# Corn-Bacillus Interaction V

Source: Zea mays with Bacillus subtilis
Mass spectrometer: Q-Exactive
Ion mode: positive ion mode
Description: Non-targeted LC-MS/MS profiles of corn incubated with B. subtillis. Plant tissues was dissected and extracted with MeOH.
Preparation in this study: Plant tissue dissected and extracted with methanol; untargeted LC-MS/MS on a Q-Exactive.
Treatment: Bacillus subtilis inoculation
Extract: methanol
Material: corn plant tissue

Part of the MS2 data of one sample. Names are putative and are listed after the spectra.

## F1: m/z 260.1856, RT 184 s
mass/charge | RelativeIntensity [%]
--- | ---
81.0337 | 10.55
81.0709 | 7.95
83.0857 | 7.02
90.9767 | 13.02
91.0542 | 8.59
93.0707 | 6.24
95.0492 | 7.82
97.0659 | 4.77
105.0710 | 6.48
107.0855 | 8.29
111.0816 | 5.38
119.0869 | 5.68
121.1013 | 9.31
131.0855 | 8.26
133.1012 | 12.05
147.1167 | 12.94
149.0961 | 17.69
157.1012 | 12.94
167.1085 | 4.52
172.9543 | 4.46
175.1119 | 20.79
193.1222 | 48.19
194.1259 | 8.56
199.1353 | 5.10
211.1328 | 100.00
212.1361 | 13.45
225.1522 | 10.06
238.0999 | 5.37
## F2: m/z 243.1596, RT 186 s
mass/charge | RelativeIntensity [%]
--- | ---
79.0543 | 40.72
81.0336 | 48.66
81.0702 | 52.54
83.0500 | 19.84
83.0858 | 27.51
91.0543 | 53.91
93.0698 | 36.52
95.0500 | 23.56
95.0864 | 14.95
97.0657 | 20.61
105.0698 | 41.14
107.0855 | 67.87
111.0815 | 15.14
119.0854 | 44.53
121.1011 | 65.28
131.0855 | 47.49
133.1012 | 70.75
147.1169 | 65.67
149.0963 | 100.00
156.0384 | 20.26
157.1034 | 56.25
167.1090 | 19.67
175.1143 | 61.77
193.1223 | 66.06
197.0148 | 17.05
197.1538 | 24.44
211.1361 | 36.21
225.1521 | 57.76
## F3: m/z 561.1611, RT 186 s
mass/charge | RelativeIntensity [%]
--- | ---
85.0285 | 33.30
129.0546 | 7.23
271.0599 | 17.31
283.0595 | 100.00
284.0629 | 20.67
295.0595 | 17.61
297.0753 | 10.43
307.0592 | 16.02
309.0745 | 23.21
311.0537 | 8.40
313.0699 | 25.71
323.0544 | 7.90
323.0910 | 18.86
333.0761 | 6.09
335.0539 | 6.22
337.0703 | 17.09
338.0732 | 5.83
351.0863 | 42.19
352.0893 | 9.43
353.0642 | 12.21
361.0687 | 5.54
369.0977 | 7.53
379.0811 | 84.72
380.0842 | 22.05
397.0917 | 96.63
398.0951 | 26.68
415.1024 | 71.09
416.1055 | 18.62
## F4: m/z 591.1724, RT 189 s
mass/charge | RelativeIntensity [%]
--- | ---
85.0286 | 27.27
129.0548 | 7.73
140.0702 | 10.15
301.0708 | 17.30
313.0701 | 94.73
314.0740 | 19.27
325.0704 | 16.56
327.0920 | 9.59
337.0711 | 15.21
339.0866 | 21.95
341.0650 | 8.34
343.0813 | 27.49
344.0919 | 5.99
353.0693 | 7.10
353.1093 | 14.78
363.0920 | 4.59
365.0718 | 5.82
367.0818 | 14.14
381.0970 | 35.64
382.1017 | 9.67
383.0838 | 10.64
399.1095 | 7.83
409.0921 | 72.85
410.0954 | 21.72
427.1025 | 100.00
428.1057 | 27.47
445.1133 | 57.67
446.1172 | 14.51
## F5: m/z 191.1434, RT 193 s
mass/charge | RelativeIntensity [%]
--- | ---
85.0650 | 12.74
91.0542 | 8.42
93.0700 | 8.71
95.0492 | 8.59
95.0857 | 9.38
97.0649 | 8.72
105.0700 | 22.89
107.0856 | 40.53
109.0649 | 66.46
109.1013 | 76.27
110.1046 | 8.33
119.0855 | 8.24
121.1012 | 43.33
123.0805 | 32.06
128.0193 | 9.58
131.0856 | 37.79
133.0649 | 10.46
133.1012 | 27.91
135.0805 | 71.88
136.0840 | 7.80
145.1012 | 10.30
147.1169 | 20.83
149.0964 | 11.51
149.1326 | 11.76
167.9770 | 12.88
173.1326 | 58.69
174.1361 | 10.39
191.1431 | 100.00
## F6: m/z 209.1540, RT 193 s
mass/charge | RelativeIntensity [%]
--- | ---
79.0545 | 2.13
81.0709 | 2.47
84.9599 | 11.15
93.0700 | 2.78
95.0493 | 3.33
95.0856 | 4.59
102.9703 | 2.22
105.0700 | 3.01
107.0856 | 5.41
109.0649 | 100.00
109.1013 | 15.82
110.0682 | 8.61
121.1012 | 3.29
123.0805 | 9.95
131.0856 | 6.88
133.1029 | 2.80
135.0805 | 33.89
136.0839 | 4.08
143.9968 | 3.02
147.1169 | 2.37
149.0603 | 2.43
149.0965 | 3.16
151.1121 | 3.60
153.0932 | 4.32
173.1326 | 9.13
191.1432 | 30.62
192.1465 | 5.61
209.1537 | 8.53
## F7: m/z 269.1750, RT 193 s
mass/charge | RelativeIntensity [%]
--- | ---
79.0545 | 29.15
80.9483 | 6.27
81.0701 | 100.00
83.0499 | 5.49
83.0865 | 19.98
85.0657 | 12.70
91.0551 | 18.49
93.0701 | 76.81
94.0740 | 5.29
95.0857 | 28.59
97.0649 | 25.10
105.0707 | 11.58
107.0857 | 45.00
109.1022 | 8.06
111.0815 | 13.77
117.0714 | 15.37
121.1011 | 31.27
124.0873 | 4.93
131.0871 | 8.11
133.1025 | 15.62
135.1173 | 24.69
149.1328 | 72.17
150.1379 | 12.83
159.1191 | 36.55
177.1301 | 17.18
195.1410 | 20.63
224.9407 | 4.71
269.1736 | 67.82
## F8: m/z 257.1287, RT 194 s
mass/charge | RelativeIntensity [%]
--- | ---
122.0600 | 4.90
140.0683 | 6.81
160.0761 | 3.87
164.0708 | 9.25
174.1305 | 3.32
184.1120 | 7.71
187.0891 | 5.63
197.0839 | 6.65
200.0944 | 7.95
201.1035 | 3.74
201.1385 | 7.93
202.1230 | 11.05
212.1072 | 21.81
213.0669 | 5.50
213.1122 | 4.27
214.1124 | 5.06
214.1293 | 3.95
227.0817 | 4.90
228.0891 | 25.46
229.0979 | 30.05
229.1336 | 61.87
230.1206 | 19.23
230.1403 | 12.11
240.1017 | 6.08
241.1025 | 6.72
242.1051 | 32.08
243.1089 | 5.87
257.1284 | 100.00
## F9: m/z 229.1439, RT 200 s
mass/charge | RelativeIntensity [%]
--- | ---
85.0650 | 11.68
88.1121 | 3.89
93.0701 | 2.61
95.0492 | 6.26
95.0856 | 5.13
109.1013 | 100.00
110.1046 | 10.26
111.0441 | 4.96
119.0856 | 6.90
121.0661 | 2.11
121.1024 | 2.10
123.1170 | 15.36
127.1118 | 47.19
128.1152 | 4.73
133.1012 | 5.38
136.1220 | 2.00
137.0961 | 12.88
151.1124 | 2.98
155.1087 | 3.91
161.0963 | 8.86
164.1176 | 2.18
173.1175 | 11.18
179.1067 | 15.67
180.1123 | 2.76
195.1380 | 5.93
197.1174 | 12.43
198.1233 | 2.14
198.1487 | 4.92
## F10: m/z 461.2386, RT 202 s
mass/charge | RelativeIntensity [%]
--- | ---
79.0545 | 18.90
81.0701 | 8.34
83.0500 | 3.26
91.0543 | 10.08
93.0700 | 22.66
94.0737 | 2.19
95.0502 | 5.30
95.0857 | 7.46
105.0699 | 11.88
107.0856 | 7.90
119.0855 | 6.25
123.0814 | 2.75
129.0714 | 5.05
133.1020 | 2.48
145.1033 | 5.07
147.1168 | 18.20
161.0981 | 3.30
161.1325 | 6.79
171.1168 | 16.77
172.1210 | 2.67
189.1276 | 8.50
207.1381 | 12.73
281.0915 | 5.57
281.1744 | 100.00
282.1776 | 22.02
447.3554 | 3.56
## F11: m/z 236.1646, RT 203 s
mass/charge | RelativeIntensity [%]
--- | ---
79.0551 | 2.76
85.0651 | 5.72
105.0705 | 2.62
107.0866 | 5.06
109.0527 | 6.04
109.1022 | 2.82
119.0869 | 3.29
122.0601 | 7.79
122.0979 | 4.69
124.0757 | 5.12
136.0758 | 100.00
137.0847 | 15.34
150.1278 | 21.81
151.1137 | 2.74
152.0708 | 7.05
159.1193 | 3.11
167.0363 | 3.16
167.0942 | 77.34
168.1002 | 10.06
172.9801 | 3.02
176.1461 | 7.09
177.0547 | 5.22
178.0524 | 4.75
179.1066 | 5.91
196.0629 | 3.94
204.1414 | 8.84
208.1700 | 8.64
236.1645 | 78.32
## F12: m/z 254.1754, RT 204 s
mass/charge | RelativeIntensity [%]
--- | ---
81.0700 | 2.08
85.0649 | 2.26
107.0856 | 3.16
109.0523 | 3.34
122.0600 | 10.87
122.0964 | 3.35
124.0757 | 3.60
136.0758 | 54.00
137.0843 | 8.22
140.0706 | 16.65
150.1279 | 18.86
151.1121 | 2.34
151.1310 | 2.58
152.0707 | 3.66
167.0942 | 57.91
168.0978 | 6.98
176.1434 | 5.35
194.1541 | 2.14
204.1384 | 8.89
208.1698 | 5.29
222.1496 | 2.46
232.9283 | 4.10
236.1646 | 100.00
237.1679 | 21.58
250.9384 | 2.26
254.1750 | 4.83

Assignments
F1 (260.1856): C13H26NO4+; most likely C13H22O4 as [M+NH4]+. No structure assigned.
Peaks: m/z 81.0337 C5H5O+; m/z 81.0709 C6H9+; m/z 83.0857 C6H11+; m/z 91.0542 C7H7+; m/z 93.0707 C7H9+; m/z 95.0492 C6H7O+; m/z 107.0855 C8H11+; m/z 121.1013 C9H13+; m/z 131.0855 C10H11+; m/z 133.1012 C10H13+; m/z 147.1167 C11H15+; m/z 149.0961 C10H13O+; m/z 157.1012 C12H13+; m/z 175.1119 C12H15O+; m/z 193.1222 C12H17O2+; m/z 211.1328 C12H19O3+
F2 (243.1596): C13H23O4+; most likely C13H22O4 as [M+H]+. No structure assigned.
Peaks: m/z 79.0543 C6H7+; m/z 81.0336 C5H5O+; m/z 81.0702 C6H9+; m/z 83.0500 C5H7O+; m/z 83.0858 C6H11+; m/z 91.0543 C7H7+; m/z 93.0698 C7H9+; m/z 95.0500 C6H7O+; m/z 95.0864 C7H11+; m/z 97.0657 C6H9O+; m/z 105.0698 C8H9+; m/z 107.0855 C8H11+; m/z 119.0854 C9H11+; m/z 121.1011 C9H13+; m/z 131.0855 C10H11+; m/z 133.1012 C10H13+; m/z 147.1169 C11H15+; m/z 149.0963 C10H13O+; m/z 193.1223 C12H17O2+; m/z 197.1538 C12H21O2+
F3 (561.1611): [M+H]+ of C27H28O13: cassiaoccidentalin A, CC1OC(c2c(O)cc3oc(-c4ccc(O)cc4)cc(=O)c3c2O)C(OC2OC(C)C(O)C(O)C2O)C(=O)C1O, or an isomer much like it.
Structure candidates for C27H28O13 [M+H]+, most likely first: cassiaoccidentalin A, CC1OC(c2c(O)cc3oc(-c4ccc(O)cc4)cc(=O)c3c2O)C(OC2OC(C)C(O)C(O)C2O)C(=O)C1O (17%); CC1OC(c2c(O)cc(O)c3c(=O)cc(-c4ccc(O)cc4)oc23)C(OC2OC(C)C(O)C(O)C2O)C(=O)C1O (4%); other (79%)
Peaks: m/z 85.0285 C4H5O2+; m/z 129.0546 C6H9O3+; m/z 271.0599 C15H11O5+; m/z 283.0595 C16H11O5+; m/z 295.0595 C17H11O5+; m/z 297.0753 C17H13O5+; m/z 307.0592 C18H11O5+; m/z 309.0745 C18H13O5+; m/z 311.0537 C17H11O6+; m/z 313.0699 C17H13O6+; m/z 323.0544 C18H11O6+; m/z 323.0910 C19H15O5+; m/z 333.0761 C20H13O5+; m/z 335.0539 C19H11O6+; m/z 337.0703 C19H13O6+; m/z 351.0863 C20H15O6+; m/z 353.0642 C19H13O7+; m/z 369.0977 C20H17O7+; m/z 379.0811 C21H15O7+; m/z 397.0917 C21H17O8+; m/z 415.1024 C21H19O9+
F4 (591.1724): C28H31O14+; most likely C28H30O14 as [M+H]+. No structure assigned.
Structure candidates for C28H30O14 [M+H]+, most likely first: COc1cc(-c2cc(=O)c3c(O)c(C4OC(C)C(O)C(=O)C4OC4OC(C)C(O)C(O)C4O)c(O)cc3o2)ccc1O (in silico) (13%); other (87%)
Peaks: m/z 85.0286 C4H5O2+; m/z 129.0548 C6H9O3+; m/z 301.0708 C16H13O6+; m/z 313.0701 C17H13O6+; m/z 325.0704 C18H13O6+; m/z 327.0920 C11H19O11+; m/z 337.0711 C19H13O6+; m/z 339.0866 C19H15O6+; m/z 341.0650 C18H13O7+; m/z 343.0813 C18H15O7+; m/z 353.1093 C13H21O11+; m/z 363.0920 C14H19O11+; m/z 365.0718 C13H17O12+; m/z 367.0818 C20H15O7+; m/z 381.0970 C21H17O7+; m/z 383.0838 C13H19O13+; m/z 409.0921 C22H17O8+; m/z 427.1025 C22H19O9+; m/z 445.1133 C22H21O10+
F5 (191.1434): Ion formula C13H19O+; adduct and structure open. May be an in-source fragment of F6.
Peaks: m/z 85.0650 C5H9O+; m/z 91.0542 C7H7+; m/z 93.0700 C7H9+; m/z 95.0492 C6H7O+; m/z 95.0857 C7H11+; m/z 97.0649 C6H9O+; m/z 105.0700 C8H9+; m/z 107.0856 C8H11+; m/z 109.0649 C7H9O+; m/z 109.1013 C8H13+; m/z 119.0855 C9H11+; m/z 121.1012 C9H13+; m/z 123.0805 C8H11O+; m/z 131.0856 C10H11+; m/z 133.0649 C9H9O+; m/z 133.1012 C10H13+; m/z 135.0805 C9H11O+; m/z 145.1012 C11H13+; m/z 147.1169 C11H15+; m/z 149.0964 C10H13O+; m/z 149.1326 C11H17+; m/z 173.1326 C13H17+; m/z 191.1431 precursor
F6 (209.1540): Ion formula C13H21O2+; adduct and structure open.
Peaks: m/z 95.0856 C7H11+; m/z 107.0856 C8H11+; m/z 109.0649 C7H9O+; m/z 109.1013 C8H13+; m/z 123.0805 C8H11O+; m/z 131.0856 C10H11+; m/z 135.0805 C9H11O+; m/z 173.1326 C13H17+; m/z 191.1432 C13H19O+; m/z 209.1537 precursor
F7 (269.1750): Ion formula C15H25O4+; adduct and structure open.
Peaks: m/z 79.0545 C6H7+; m/z 81.0701 C6H9+; m/z 83.0499 C5H7O+; m/z 83.0865 C6H11+; m/z 85.0657 C5H9O+; m/z 91.0551 C7H7+; m/z 93.0701 C7H9+; m/z 95.0857 C7H11+; m/z 97.0649 C6H9O+; m/z 105.0707 C8H9+; m/z 107.0857 C8H11+; m/z 109.1022 C8H13+; m/z 121.1011 C9H13+; m/z 135.1173 C10H15+; m/z 149.1328 C11H17+; m/z 269.1736 precursor
F8 (257.1287): Ion formula C15H17N2O2+; adduct and structure open.
Peaks: m/z 122.0600 C7H8NO+; m/z 160.0761 C10H10NO+; m/z 164.0708 C9H10NO2+; m/z 184.1120 C13H14N+; m/z 197.0839 C13H11NO+•; m/z 200.0944 C12H12N2O+•; m/z 201.1385 C13H17N2+; m/z 202.1230 C13H16NO+; m/z 212.1072 C14H14NO+; m/z 213.0669 C12H9N2O2+; m/z 227.0817 C13H11N2O2+; m/z 228.0891 C13H12N2O2+•; m/z 229.0979 C13H13N2O2+; m/z 229.1336 C14H17N2O+; m/z 240.1017 C15H14NO2+; m/z 242.1051 C14H14N2O2+•; m/z 257.1284 precursor
F9 (229.1439): C12H21O4+; most likely C12H20O4 as [M+H]+. No structure assigned.
Peaks: m/z 85.0650 C5H9O+; m/z 95.0492 C6H7O+; m/z 95.0856 C7H11+; m/z 109.1013 C8H13+; m/z 111.0441 C6H7O2+; m/z 119.0856 C9H11+; m/z 123.1170 C9H15+; m/z 127.1118 C8H15O+; m/z 133.1012 C10H13+; m/z 137.0961 C9H13O+; m/z 161.0963 C11H13O+; m/z 173.1175 C9H17O3+; m/z 179.1067 C11H15O2+; m/z 197.1174 C11H17O3+
F10 (461.2386): C22H37O10+; most likely C22H36O10 as [M+H]+. No structure assigned.
Peaks: m/z 79.0545 C6H7+; m/z 81.0701 C6H9+; m/z 91.0543 C7H7+; m/z 93.0700 C7H9+; m/z 95.0857 C7H11+; m/z 105.0699 C8H9+; m/z 107.0856 C8H11+; m/z 119.0855 C9H11+; m/z 147.1168 C11H15+; m/z 161.1325 C12H17+; m/z 171.1168 C13H15+; m/z 189.1276 C13H17O+; m/z 207.1381 C13H19O2+; m/z 281.1744 C16H25O4+
F11 (236.1646): Ion formula C14H22NO2+; adduct and structure open.
Peaks: m/z 85.0651 C5H9O+; m/z 122.0601 C7H8NO+; m/z 124.0757 C7H10NO+; m/z 136.0758 C8H10NO+; m/z 150.1278 C10H16N+; m/z 152.0708 C8H10NO2+; m/z 167.0942 C9H13NO2+•; m/z 179.1066 C11H15O2+; m/z 208.1700 C13H22NO+; m/z 236.1645 precursor
F12 (254.1754): C14H24NO3+; most likely C14H23NO3 as [M+H]+. No structure assigned.
Peaks: m/z 122.0600 C7H8NO+; m/z 136.0758 C8H10NO+; m/z 140.0706 C7H10NO2+; m/z 150.1279 C10H16N+; m/z 167.0942 C9H13NO2+•; m/z 176.1434 C12H18N+; m/z 204.1384 C13H18NO+; m/z 208.1698 C13H22NO+; m/z 236.1646 C14H22NO2+; m/z 254.1750 precursor
